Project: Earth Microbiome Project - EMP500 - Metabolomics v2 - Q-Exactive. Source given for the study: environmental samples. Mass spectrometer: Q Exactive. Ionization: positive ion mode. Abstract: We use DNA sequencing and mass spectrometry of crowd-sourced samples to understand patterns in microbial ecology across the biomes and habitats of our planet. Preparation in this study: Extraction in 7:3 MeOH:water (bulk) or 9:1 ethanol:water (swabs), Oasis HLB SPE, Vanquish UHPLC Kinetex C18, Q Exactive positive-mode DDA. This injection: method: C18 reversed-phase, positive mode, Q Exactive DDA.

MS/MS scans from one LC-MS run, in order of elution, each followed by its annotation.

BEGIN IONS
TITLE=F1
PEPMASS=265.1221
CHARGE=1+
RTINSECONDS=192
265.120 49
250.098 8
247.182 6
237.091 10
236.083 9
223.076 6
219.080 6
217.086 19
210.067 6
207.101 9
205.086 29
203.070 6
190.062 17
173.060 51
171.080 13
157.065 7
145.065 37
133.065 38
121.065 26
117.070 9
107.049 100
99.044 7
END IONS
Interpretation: The ion is C18H17O2+.
Peak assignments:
  265.120 precursor
  237.091 C16H13O2+ loss of C2H4
  223.076 C15H11O2+ loss of C3H6
  219.080 C16H11O+ loss of C2H6O
  173.060 C11H9O2+ loss of C7H8
  171.080 C12H11O+ loss of C6H6O
  157.065 C11H9O+
  145.065 C10H9O+
  133.065 C9H9O+
  121.065 C8H9O+
  117.070 C9H9+
  107.049 C7H7O+
  99.044 C5H7O2+

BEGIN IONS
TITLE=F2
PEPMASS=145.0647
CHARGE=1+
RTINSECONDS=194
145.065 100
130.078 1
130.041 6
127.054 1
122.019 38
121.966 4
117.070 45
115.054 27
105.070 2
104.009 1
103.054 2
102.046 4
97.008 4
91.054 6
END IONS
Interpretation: The ion is C10H9O+.
Peak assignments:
  145.065 precursor
  130.041 C9H6O+•
  117.070 C9H9+ loss of CO
  115.054 C9H7+ loss of CH2O
  103.054 C8H7+ loss of C2H2O
  91.054 C7H7+ loss of C3H2O

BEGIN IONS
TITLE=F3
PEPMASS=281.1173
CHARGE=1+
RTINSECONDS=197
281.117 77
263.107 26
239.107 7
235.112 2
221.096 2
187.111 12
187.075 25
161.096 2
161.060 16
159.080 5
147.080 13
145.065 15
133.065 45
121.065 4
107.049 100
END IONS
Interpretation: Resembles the [M+H-H2O]+ spectrum of Enterodiol (OCC(Cc1cccc(O)c1)C(CO)Cc1cccc(O)c1, m/z 285.1485); the precursor differs by -H4. Ion formula C18H17O3+. The scaffold is a hypothesis.
Peak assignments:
  281.117 precursor
  263.107 C18H15O2+ loss of H2O
  161.096 C11H13O+
  159.080 C11H11O+
  147.080 C10H11O+
  145.065 C10H9O+
  133.065 C9H9O+
  121.065 C8H9O+
  107.049 C7H7O+

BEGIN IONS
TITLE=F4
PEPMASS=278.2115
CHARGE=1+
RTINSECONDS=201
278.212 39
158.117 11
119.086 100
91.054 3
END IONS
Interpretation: The ion is C17H28NO2+.
Peak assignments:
  278.212 precursor
  158.117 C8H16NO2+
  119.086 C9H11+
Structure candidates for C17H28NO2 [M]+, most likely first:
  15% CCc1ccc(C[N+](C)(C)CCCCCC(=O)O)cc1 (in silico)
  85% not listed

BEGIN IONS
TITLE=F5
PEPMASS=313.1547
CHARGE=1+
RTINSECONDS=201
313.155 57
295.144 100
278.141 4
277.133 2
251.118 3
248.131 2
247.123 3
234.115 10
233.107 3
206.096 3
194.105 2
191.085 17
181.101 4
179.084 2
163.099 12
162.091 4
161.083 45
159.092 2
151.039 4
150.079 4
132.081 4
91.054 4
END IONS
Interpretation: C18H21N2O3+; most likely C18H20N2O3 as [M+H]+. No structure assigned.
Peak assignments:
  313.155 precursor
  295.144 C18H19N2O2+ loss of H2O
  234.115 C16H14N2+•
  191.085 C15H11+
  181.101 C14H13+
  163.099 C10H13NO+•
  162.091 C10H12NO+
  161.083 C10H11NO+•
  151.039 C8H7O3+

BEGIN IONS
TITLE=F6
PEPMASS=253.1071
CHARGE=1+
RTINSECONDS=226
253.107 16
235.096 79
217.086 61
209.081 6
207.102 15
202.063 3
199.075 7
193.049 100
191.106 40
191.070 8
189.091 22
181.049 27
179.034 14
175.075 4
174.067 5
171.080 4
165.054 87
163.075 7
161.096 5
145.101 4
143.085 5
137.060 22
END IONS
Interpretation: C13H17O5+; most likely C13H16O5 as [M+H]+. No structure assigned.
Peak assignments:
  253.107 precursor
  235.096 C13H15O4+ loss of H2O
  217.086 C13H13O3+ loss of 2 H2O
  209.081 C11H13O4+ loss of C2H4O
  207.102 C12H15O3+ loss of CH2O2
  199.075 C13H11O2+ loss of 3 H2O
  193.049 C10H9O4+ loss of C3H8O
  191.106 C12H15O2+ loss of CH2O3
  191.070 C11H11O3+ loss of C2H6O2
  189.091 C12H13O2+ loss of CH2O2 + H2O
  181.049 C9H9O4+ loss of C4H8O
  179.034 C9H7O4+ loss of C4H10O
  165.054 C9H9O3+ loss of C4H8O2
  163.075 C10H11O2+ loss of C3H6O3
  161.096 C11H13O+ loss of C2H4O4
  145.101 C11H13+
  143.085 C11H11+
  137.060 C8H9O2+

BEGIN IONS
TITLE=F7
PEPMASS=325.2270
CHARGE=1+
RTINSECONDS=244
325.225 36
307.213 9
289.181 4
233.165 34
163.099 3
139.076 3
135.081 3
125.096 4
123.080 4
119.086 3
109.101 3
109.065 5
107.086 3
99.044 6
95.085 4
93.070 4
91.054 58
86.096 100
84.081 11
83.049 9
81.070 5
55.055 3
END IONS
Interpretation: The ion is C21H29N2O+. Class: Carboxylic acids and derivatives.
Peak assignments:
  325.225 precursor
  233.165 C14H21N2O+ loss of C7H8
  123.080 C8H11O+
  109.065 C7H9O+
  91.054 C7H7+
  86.096 C5H12N+
  84.081 C5H10N+
  83.049 C5H7O+
  81.070 C6H9+

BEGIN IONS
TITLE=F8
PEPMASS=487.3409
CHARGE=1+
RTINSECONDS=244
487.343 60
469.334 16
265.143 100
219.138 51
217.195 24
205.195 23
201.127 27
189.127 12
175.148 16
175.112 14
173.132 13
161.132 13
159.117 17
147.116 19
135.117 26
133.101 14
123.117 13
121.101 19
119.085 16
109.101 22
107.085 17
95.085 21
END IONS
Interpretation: The ion is C30H47O5+.
Peak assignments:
  487.343 precursor
  265.143 C15H21O4+
  219.138 C14H19O2+
  217.195 C16H25+
  205.195 C15H25+
  201.127 C14H17O+
  189.127 C13H17O+
  175.148 C13H19+
  175.112 C12H15O+
  173.132 C13H17+
  161.132 C12H17+
  159.117 C12H15+
  147.116 C11H15+
  135.117 C10H15+
  133.101 C10H13+
  123.117 C9H15+
  121.101 C9H13+
  119.085 C9H11+
  109.101 C8H13+
  107.085 C8H11+
  95.085 C7H11+
